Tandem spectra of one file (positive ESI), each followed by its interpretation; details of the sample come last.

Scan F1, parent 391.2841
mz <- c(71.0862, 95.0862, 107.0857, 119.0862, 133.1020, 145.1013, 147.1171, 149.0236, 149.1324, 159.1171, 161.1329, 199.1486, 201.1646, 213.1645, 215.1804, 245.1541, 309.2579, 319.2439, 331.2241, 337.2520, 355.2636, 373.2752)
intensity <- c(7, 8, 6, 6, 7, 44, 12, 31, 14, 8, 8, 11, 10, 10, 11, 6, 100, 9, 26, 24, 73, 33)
label <- c(NA, "C7H11+", "C8H11+", "C9H11+", "C10H13+", "C11H13+", "C11H15+", "C8H5O3+", "C11H17+", "C12H15+", "C12H17+", "C15H19+", "C15H21+", "C16H21+", "C16H23+", "C16H21O2+", "C23H33+ (loss of CH6O4)", "C24H31+ (loss of H8O4)", NA, NA, "C24H35O2+ (loss of 2 H2O)", "C24H37O3+ (loss of H2O)")
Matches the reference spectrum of 12-Ketolithocholic acid. Formula C24H38O4, ion [M+H]+, structure CC(CCC(=O)O)C1CCC2C3CCC4CC(O)CCC4(C)C3CC(=O)C12C. (Lipids and lipid-like molecules > Steroids and steroid derivatives). RT 4.7 min.

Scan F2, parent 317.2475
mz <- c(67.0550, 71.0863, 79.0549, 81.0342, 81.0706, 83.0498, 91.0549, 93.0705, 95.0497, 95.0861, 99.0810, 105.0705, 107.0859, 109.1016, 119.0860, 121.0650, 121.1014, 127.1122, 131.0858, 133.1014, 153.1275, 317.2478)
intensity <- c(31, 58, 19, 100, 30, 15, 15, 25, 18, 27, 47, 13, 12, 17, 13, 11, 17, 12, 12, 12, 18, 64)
label <- c("C5H7+", "C5H11+", "C6H7+", "C5H5O+", "C6H9+", "C5H7O+", "C7H7+", "C7H9+", "C6H7O+", "C7H11+", "C6H11O+", "C8H9+", "C8H11+", "C8H13+", "C9H11+", "C8H9O+", "C9H13+", "C8H15O+", "C10H11+", "C10H13+", "C10H17O+", "C21H33O2+ (precursor)")
Composition C21H33O2+; not identified further. Confidence 0.99. RT 5.5 min.
Possible structures for C21H32O2 [M+H]+ (probability): CCCCCC(=O)C=CC=CCCCCCCCc1ccco1 (in silico), p=11%; none of these, p=89%

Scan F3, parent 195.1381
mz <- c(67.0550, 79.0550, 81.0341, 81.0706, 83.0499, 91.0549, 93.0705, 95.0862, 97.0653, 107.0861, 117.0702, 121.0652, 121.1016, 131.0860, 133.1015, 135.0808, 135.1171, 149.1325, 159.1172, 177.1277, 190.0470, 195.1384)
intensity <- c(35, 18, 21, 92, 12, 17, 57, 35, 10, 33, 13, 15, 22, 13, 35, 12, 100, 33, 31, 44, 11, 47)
label <- c("C5H7+", "C6H7+", "C5H5O+", "C6H9+", "C5H7O+", "C7H7+", "C7H9+", "C7H11+", "C6H9O+ (loss of C6H10O)", "C8H11+ (loss of C4H8O2)", "C9H9+ (loss of C3H10O2)", "C8H9O+ (loss of C4H10O)", "C9H13+ (loss of C3H6O2)", "C10H11+ (loss of C2H8O2)", "C10H13+ (loss of C2H6O2)", "C9H11O+ (loss of C3H8O)", "C10H15+ (loss of C2H4O2)", "C11H17+ (loss of CH2O2)", "C12H15+ (loss of 2 H2O)", "C12H17O+ (loss of H2O)", NA, "C12H19O2+ (precursor)")
Composition C12H19O2+; not identified further. Confidence 1.00. RT 3.8 min.

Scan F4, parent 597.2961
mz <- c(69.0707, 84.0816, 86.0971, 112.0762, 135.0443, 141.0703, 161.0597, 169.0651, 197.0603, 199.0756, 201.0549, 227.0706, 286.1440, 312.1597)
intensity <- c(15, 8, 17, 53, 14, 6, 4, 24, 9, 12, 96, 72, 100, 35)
label <- c("C5H9+", "C5H10N+", "C5H12N+", "C6H10NO+", "C8H7O2+", "C11H9+", "C10H9O2+", "C12H9O+", "C13H9O2+", "C13H11O2+", "C12H9O3+", "C14H11O3+", "C17H20NO3+", "C19H22NO3+")
Composition C36H41N2O6+; not identified further. Likely class: Benzodioxoles. Confidence 0.98. RT 5.3 min.

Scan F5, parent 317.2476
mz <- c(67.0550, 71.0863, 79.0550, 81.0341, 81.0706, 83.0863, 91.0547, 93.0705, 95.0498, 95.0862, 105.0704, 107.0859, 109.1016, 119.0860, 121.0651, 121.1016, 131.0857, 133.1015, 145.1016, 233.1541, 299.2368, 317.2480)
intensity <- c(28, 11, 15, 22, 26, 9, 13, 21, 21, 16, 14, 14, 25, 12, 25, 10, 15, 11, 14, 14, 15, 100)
label <- c("C5H7+", "C5H11+", "C6H7+", "C5H5O+", "C6H9+", "C6H11+", "C7H7+", "C7H9+", "C6H7O+", "C7H11+", "C8H9+", "C8H11+", "C8H13+", "C9H11+", "C8H9O+", "C9H13+", "C10H11+", "C10H13+", "C11H13+", "C15H21O2+ (loss of C6H12)", "C21H31O+ (loss of H2O)", "C21H33O2+ (precursor)")
Composition C21H33O2+; not identified further. Confidence 0.96. RT 4.5 min.

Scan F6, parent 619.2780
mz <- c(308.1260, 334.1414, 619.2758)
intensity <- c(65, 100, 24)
label <- c("C17H19NNaO3+", "C19H21NNaO3+", "C36H40N2NaO6+ (precursor)")
Likely formula C36H40N2O6 ([M+Na]+, ion C36H40N2NaO6+). Likely class: Benzodioxoles. Another ion of the same compound would help confirm this. Confidence 0.92. RT 5.3 min.

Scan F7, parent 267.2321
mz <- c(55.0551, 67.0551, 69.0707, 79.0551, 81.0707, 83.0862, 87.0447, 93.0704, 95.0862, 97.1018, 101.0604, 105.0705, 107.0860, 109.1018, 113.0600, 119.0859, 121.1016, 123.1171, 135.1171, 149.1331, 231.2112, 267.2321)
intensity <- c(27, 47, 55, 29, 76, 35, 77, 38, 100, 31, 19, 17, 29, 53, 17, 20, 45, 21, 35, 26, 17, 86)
label <- c("C4H7+", "C5H7+", "C5H9+", "C6H7+", "C6H9+", "C6H11+", "C4H7O2+", "C7H9+", "C7H11+", "C7H13+", "C5H9O2+", "C8H9+", "C8H11+", "C8H13+", "C6H9O2+", "C9H11+", "C9H13+", "C9H15+", "C10H15+", "C11H17+", "C17H27+ (loss of 2 H2O)", "C17H31O2+ (precursor)")
Composition C17H31O2+; not identified further. Confidence 1.00. RT 5.1 min.

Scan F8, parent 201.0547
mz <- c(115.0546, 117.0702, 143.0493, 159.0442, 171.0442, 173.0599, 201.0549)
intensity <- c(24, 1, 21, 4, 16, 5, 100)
label <- c("C9H7+ (loss of C3H2O3)", "C9H9+ (loss of C3O3)", "C10H7O+ (loss of C2H2O2)", "C10H7O2+ (loss of C2H2O)", "C11H7O2+ (loss of CH2O)", "C11H9O2+ (loss of CO)", "C12H9O3+ (precursor)")
Composition C12H9O3+; not identified further. Likely class: Benzodioxoles. Confidence 1.00. RT 4.5 min.

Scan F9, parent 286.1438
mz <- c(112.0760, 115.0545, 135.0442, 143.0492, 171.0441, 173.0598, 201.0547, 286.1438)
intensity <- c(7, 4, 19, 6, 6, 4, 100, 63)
label <- c("C6H10NO+ (*C(=O)N1CCCCC1)", "C9H7+", "C8H7O2+", "C10H7O+", "C11H7O2+", "C11H9O2+ (*C=CC=Cc1ccc2c(c1)OCO2)", "C12H9O3+ (*C(=O)C=CC=Cc1ccc2c(c1)OCO2)", "C17H20NO3+ (precursor)")
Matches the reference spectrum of Piperine. Formula C17H19NO3, ion [M+H]+, structure O=C(C=CC=Cc1ccc2c(c1)OCO2)N1CCCCC1. Compound class: Alkaloids and derivatives. RT 4.5 min.

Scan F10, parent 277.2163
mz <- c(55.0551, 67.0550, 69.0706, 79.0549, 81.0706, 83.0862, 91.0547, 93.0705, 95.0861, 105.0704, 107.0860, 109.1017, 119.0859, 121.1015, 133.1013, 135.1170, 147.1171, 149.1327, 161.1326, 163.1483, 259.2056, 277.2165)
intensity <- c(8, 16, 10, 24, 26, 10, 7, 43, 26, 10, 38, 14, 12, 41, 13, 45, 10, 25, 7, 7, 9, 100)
label <- c("C4H7+", "C5H7+", "C5H9+", "C6H7+", "C6H9+", "C6H11+", "C7H7+", "C7H9+", "C7H11+", "C8H9+", "C8H11+", "C8H13+", "C9H11+", "C9H13+", "C10H13+", "C10H15+", "C11H15+", "C11H17+", "C12H17+", "C12H19+", "C18H27O+ (loss of H2O)", "C18H29O2+ (precursor)")
Composition C18H29O2+; not identified further. Confidence 1.00. RT 5.4 min.

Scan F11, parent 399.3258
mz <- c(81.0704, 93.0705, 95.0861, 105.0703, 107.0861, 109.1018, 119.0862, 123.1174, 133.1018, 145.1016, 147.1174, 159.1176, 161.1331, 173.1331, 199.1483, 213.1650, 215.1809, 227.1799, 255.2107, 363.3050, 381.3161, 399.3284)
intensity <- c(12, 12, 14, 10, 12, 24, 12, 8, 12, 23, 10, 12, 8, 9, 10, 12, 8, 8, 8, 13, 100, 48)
label <- c("C6H9+", "C7H9+", "C7H11+", "C8H9+", "C8H11+", "C8H13+", "C9H11+", "C9H15+", "C10H13+", "C11H13+", "C11H15+", "C12H15+", "C12H17+", "C13H17+", "C15H19+", "C16H21+", "C16H23+", "C17H23+", "C19H27+", "C27H39+ (loss of 2 H2O)", "C27H41O+ (loss of H2O)", "C27H43O2+ (precursor)")
Composition C27H43O2+; not identified further. Likely class: Steroids and steroid derivatives. Confidence 1.00. RT 4.4 min.

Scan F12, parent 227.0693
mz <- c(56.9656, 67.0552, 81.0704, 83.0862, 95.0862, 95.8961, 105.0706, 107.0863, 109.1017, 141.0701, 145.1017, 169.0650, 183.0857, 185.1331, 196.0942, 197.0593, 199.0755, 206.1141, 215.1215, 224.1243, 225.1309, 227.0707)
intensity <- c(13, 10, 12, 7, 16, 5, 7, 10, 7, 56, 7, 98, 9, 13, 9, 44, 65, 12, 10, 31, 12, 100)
label <- c(NA, NA, NA, NA, NA, NA, NA, NA, NA, "C11H9+ (loss of C3H2O3)", NA, "C12H9O+ (loss of C2H2O2)", NA, NA, NA, NA, "C13H11O2+ (loss of CO)", NA, NA, NA, NA, "C14H11O3+ (precursor)")
Likely formula C14H10O3 ([M+H]+, ion C14H11O3+). Likely class: Benzodioxoles. Confidence 0.91. RT 4.7 min.
Possible structures for C14H10O3 [M+H]+ (probability): 6-phenyl-1,3-benzodioxole-5-carbaldehyde, O=Cc1cc2c(cc1-c1ccccc1)OCO2, p=17%; none of these, p=83%

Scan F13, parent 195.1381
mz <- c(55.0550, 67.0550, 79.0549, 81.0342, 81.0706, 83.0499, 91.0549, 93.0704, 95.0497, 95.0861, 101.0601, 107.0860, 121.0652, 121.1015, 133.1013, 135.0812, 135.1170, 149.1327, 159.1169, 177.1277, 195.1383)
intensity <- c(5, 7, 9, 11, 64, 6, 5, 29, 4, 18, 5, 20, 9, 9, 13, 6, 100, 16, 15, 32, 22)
label <- c("C4H7+", "C5H7+", "C6H7+", "C5H5O+", "C6H9+", "C5H7O+", "C7H7+", "C7H9+", "C6H7O+", "C7H11+", "C5H9O2+ (loss of C7H10)", "C8H11+ (loss of C4H8O2)", "C8H9O+ (loss of C4H10O)", "C9H13+ (loss of C3H6O2)", "C10H13+ (loss of C2H6O2)", "C9H11O+ (loss of C3H8O)", "C10H15+ (loss of C2H4O2)", "C11H17+ (loss of CH2O2)", "C12H15+ (loss of 2 H2O)", "C12H17O+ (loss of H2O)", "C12H19O2+ (precursor)")
Composition C12H19O2+; not identified further. Confidence 1.00. RT 4.9 min.

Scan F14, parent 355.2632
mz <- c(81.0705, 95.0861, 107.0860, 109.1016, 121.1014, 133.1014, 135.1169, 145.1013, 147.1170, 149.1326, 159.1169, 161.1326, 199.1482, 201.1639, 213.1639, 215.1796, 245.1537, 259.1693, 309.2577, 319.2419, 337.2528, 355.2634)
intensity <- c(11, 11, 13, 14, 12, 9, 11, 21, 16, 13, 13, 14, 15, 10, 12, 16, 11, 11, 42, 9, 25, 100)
label <- c("C6H9+", "C7H11+", "C8H11+", "C8H13+", "C9H13+", "C10H13+", "C10H15+", "C11H13+", "C11H15+", "C11H17+", "C12H15+", "C12H17+", "C15H19+", "C15H21+", "C16H21+", "C16H23+", "C16H21O2+", "C17H23O2+ (loss of C7H12)", "C23H33+ (loss of CH2O2)", "C24H31+ (loss of 2 H2O)", "C24H33O+ (loss of H2O)", "C24H35O2+ (precursor)")
Composition C24H35O2+; not identified further. Confidence 1.00. RT 4.5 min.

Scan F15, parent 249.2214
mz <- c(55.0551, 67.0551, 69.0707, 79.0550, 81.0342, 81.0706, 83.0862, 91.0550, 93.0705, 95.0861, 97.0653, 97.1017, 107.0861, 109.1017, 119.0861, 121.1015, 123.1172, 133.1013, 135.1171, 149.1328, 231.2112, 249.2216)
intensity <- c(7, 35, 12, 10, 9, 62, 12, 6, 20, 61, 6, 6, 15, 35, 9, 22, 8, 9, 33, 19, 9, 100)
label <- c("C4H7+", "C5H7+", "C5H9+", "C6H7+", "C5H5O+", "C6H9+", "C6H11+", "C7H7+", "C7H9+", "C7H11+", "C6H9O+", "C7H13+", "C8H11+", "C8H13+", "C9H11+", "C9H13+", "C9H15+", "C10H13+", "C10H15+", "C11H17+", NA, "C17H29O+ (precursor)")
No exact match. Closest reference: FA 18:2 ([M+H-H2O]+ 263.2369), shifted by -14.0157 (-CH2). 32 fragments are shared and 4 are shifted. Ion formula C17H29O+. RT 5.4 min.

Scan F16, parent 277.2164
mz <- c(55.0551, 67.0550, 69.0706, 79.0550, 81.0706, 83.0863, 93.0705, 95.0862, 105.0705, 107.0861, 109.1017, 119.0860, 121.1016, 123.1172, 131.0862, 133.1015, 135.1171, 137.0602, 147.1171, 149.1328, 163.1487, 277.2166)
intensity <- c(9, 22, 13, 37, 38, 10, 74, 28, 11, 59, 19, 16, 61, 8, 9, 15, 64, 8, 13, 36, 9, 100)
label <- c("C4H7+", "C5H7+", "C5H9+", "C6H7+", "C6H9+", "C6H11+", "C7H9+", "C7H11+", "C8H9+", "C8H11+", "C8H13+", "C9H11+", "C9H13+", "C9H15+", "C10H11+", "C10H13+", "C10H15+", "C8H9O2+", "C11H15+", "C11H17+", "C12H19+", "C18H29O2+ (precursor)")
Composition C18H29O2+; not identified further. Confidence 1.00. RT 5.1 min.

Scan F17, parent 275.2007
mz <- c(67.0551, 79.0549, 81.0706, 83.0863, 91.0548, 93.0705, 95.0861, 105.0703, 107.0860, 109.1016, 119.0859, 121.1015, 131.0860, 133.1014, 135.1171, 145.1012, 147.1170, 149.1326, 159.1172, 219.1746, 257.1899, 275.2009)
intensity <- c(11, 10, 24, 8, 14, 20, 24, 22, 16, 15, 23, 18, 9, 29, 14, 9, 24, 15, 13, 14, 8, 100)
label <- c("C5H7+", "C6H7+", "C6H9+", "C6H11+", "C7H7+", "C7H9+", "C7H11+", "C8H9+", "C8H11+", "C8H13+", "C9H11+", "C9H13+", "C10H11+", "C10H13+", "C10H15+", "C11H13+", "C11H15+", "C11H17+", "C12H15+", "C15H23O+ (loss of C3H4O)", "C18H25O+ (loss of H2O)", "C18H27O2+ (precursor)")
Composition C18H27O2+; not identified further. Likely class: Fatty Acyls. Confidence 1.00. RT 5.2 min.

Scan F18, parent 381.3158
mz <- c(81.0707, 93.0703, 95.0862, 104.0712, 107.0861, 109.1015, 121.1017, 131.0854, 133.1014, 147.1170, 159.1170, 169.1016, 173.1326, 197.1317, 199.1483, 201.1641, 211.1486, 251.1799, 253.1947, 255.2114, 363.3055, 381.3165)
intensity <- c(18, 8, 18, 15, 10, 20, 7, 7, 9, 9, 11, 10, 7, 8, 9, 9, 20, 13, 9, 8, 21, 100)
label <- c("C6H9+", "C7H9+", "C7H11+", NA, "C8H11+", "C8H13+", "C9H13+", "C10H11+", "C10H13+", "C11H15+", "C12H15+", "C13H13+", "C13H17+", NA, "C15H19+", "C15H21+", "C16H19+", "C19H23+", NA, "C19H27+", "C27H39+ (loss of H2O)", "C27H41O+ (precursor)")
Composition C27H41O+; not identified further. Likely class: Steroids and steroid derivatives. Confidence 1.00. RT 4.6 min.

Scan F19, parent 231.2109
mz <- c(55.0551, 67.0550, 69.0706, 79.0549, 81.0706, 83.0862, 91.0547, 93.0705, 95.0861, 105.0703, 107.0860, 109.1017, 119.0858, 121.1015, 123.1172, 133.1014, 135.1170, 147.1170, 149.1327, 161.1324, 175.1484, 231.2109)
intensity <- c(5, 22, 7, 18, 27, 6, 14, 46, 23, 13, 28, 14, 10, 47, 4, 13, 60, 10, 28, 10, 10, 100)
label <- c("C4H7+", "C5H7+", "C5H9+", "C6H7+", "C6H9+", "C6H11+", "C7H7+", "C7H9+", "C7H11+", "C8H9+", "C8H11+", "C8H13+", "C9H11+", "C9H13+", "C9H15+", "C10H13+ (loss of C7H14)", "C10H15+ (loss of C7H12)", "C11H15+ (loss of C6H12)", "C11H17+ (loss of C6H10)", "C12H17+ (loss of C5H10)", "C13H19+ (loss of C4H8)", "C17H27+ (precursor)")
Composition C17H27+; not identified further. Confidence 1.00. RT 5.5 min.
Possible structures for C17H28O [M+H-H2O]+ (probability): OC1(C2CCC3CCCCC3C2)C2CCCCC21, p=11%; 8-(cyclohepten-1-yl)spiro[4.5]decan-8-ol, OC1(C2=CCCCCC2)CCC2(CCCC2)CC1, p=5%; di(cycloocten-1-yl)methanol, OC(C1=CCCCCCC1)C1=CCCCCCC1, p=4%; none of these, p=80%

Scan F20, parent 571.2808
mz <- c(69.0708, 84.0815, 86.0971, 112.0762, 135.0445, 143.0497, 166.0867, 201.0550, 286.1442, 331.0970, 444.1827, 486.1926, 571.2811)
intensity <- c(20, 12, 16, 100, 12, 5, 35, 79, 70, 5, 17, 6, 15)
label <- c("C5H9+", "C5H10N+", "C5H12N+", "C6H10NO+", "C8H7O2+", "C10H7O+", "C9H12NO2+", "C12H9O3+", "C17H20NO3+", "C21H15O4+", "C27H26NO5+", "C29H28NO6+ (loss of C5H11N)", "C34H39N2O6+ (precursor)")
Composition C34H39N2O6+; not identified further. Likely class: Benzodioxoles. Confidence 1.00. RT 5.1 min.

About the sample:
Organism or sample type: Homo sapiens
Instrument: Q Exactive
This injection: extract: methanol-water (1:1); material: feces; treatment: anti-inflammatory diet; clinical group: rheumatoid arthritis; method: C18 reverse phase, ESI positive, Q Exactive; time: visit T3
Study: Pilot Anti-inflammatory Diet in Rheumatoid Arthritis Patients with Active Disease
